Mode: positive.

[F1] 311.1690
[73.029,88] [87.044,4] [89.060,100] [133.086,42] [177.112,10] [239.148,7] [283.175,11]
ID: Likely formula C13H26O8 ([M+H]+, ion C13H27O8+). Class: Carboxylic acids and derivatives. Eluted at 50 s.
Peaks:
  73.029 C3H5O2+
  89.060 C4H9O2+
  133.086 C6H13O3+ loss of C7H14O5
  177.112 C8H17O4+ loss of C5H10O4
  239.148 C10H23O6+ loss of C3H4O2
  283.175 C12H27O7+ loss of CO
Chance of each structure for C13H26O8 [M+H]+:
  O=COCCOCCOCCOCCOCCOCCO: 0.58
  O=C(O)CCOCCOCCOCCOCCOCCO: 0.03
  not listed: 0.39

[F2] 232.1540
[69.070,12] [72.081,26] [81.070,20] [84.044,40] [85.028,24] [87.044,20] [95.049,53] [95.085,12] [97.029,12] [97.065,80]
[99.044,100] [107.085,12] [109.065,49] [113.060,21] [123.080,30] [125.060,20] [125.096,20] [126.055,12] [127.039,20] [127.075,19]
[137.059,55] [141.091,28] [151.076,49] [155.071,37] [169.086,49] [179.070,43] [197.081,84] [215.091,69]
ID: The ion is C11H22NO4+. Eluted at 51 s.
Peaks:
  69.070 C5H9+ loss of C6H13NO4
  81.070 C6H9+ loss of C5H13NO4
  85.028 C4H5O2+ loss of C7H17NO2
  87.044 C4H7O2+ loss of C7H15NO2
  95.049 C6H7O+ loss of C5H15NO3
  95.085 C7H11+ loss of C4H11NO4
  97.029 C5H5O2+ loss of C6H17NO2
  97.065 C6H9O+ loss of C5H13NO3
  99.044 C5H7O2+ loss of C6H15NO2
  107.085 C8H11+ loss of C3H11NO4
  109.065 C7H9O+ loss of C4H13NO3
  113.060 C6H9O2+ loss of C5H13NO2
  123.080 C8H11O+ loss of C3H11NO3
  125.060 C7H9O2+ loss of C4H13NO2
  125.096 C8H13O+ loss of C3H9NO3
  127.039 C6H7O3+ loss of C5H15NO
  127.075 C7H11O2+ loss of C4H11NO2
  137.059 C8H9O2+ loss of C3H13NO2
  141.091 C8H13O2+ loss of C3H9NO2
  151.076 C9H11O2+ loss of C2H11NO2
  155.071 C8H11O3+ loss of C3H11NO
  169.086 C9H13O3+ loss of C2H9NO

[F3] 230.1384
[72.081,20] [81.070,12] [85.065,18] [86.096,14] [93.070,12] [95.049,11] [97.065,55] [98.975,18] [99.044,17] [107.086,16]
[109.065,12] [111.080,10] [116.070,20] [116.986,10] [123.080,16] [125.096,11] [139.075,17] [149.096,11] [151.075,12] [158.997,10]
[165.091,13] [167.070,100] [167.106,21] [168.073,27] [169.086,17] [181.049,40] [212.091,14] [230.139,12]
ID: The ion is C11H20NO4+. Eluted at 52 s.
Peaks:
  81.070 C6H9+ loss of C5H11NO4
  85.065 C5H9O+ loss of C6H11NO3
  93.070 C7H9+ loss of C4H11NO4
  95.049 C6H7O+ loss of C5H13NO3
  97.065 C6H9O+ loss of C5H11NO3
  99.044 C5H7O2+ loss of C6H13NO2
  107.086 C8H11+ loss of C3H9NO4
  109.065 C7H9O+ loss of C4H11NO3
  111.080 C7H11O+ loss of C4H9NO3
  123.080 C8H11O+ loss of C3H9NO3
  125.096 C8H13O+ loss of C3H7NO3
  139.075 C8H11O2+ loss of C3H9NO2
  149.096 C10H13O+ loss of CH7NO3
  151.075 C9H11O2+ loss of C2H9NO2
  165.091 C10H13O2+ loss of CH7NO2
  167.070 C9H11O3+ loss of C2H9NO
  167.106 C10H15O2+ loss of CH5NO2
  169.086 C9H13O3+ loss of C2H7NO
  230.139 C11H20NO4+ (precursor)

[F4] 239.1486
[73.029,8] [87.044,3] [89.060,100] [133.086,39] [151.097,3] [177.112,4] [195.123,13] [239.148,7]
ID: The ion is C10H23O6+. Eluted at 53 s.
Peaks:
  73.029 C3H5O2+ loss of C7H18O4
  89.060 C4H9O2+ loss of C6H14O4
  133.086 C6H13O3+ loss of C4H10O3
  195.123 C8H19O5+ loss of C2H4O
  239.148 C10H23O6+ (precursor)

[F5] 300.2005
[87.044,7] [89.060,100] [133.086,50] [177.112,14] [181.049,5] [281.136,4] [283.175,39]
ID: Hexaethylene glycol, OCCOCCOCCOCCOCCOCCO; C12H26O7, [M+NH4]+. No standard was run. Eluted at 58 s.
Peaks:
  87.044 C4H7O2+
  89.060 C4H9O2+ from *CCOCCO
  133.086 C6H13O3+ from *CCOCCOCCO
  283.175 C12H27O7+ loss of NH3
Chance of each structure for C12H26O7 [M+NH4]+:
  Hexaethylene glycol, OCCOCCOCCOCCOCCOCCO: 0.93
  not listed: 0.07

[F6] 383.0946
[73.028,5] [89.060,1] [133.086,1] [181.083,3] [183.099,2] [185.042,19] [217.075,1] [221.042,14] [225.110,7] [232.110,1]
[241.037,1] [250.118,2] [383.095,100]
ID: Likely formula C15H20O10 ([M+Na]+, ion C15H20NaO10+). Eluted at 59 s.
Peaks:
  73.028 C3H5O2+
  89.060 C4H9O2+
  133.086 C6H13O3+
  181.083 C8H14NaO3+
  183.099 C8H16NaO3+ loss of C7H4O7
  185.042 C6H10NaO5+ loss of C9H10O5
  221.042 C9H10NaO5+ loss of C6H10O5
  383.095 C15H20NaO10+ (precursor)
Chance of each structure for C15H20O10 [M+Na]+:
  Benzoic acid + 1O, 2MeO, O-Hex, COc1cc(C(=O)OC2OC(CO)C(O)C(O)C2O)cc(OC)c1O: 0.04
  Glucosyringic acid, COc1cc(C(=O)O)cc(OC)c1OC1OC(CO)C(O)C(O)C1O: 0.04
  COc1cc(C(=O)OC2OC(CO)C(O)C(O)C2O)cc(O)c1OC: 0.03
  not listed: 0.89

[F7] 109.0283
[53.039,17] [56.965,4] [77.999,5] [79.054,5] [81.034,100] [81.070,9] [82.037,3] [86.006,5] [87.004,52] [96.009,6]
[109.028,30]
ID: The ion is C6H5O2+. Eluted at 59 s.
Peaks:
  53.039 C4H5+ loss of C2O2
  81.034 C5H5O+ loss of CO
  109.028 C6H5O2+ (precursor)
Chance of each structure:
  1,4-benzoquinone, O=C1C=CC(=O)C=C1 as [M+H]+: 0.27
  5-Hydroxymethyl-2-furancarboxaldehyde, O=Cc1ccc(CO)o1 as [M+H-H2O]+: 0.10
  1,2-Benzoquinone, O=C1C=CC=CC1=O as [M+H]+: 0.06
  not listed: 0.57

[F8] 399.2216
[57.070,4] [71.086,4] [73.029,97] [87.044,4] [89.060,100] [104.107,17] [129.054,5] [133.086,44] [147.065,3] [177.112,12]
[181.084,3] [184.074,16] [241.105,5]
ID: Likely formula C17H34O10 ([M+H]+, ion C17H35O10+). Eluted at 60 s.
Peaks:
  73.029 C3H5O2+
  89.060 C4H9O2+
  129.054 C6H9O3+
  133.086 C6H13O3+
  177.112 C8H17O4+
  184.074 C9H12O4+•
Chance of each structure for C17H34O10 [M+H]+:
  O=COCCOCCOCCOCCOCCOCCOCCOCCO (in silico): 0.17
  O=C(O)CCOCCOCCOCCOCCOCCOCCOCCO: 0.15
  not listed: 0.68

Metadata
Source given for the study: environmental samples
Instrument: Q Exactive
Preparation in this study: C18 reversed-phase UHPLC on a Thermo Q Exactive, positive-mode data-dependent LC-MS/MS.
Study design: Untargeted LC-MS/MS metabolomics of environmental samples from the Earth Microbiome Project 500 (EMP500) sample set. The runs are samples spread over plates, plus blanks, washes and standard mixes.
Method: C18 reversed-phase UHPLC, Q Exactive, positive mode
Study: EMP 500 Metabolomics
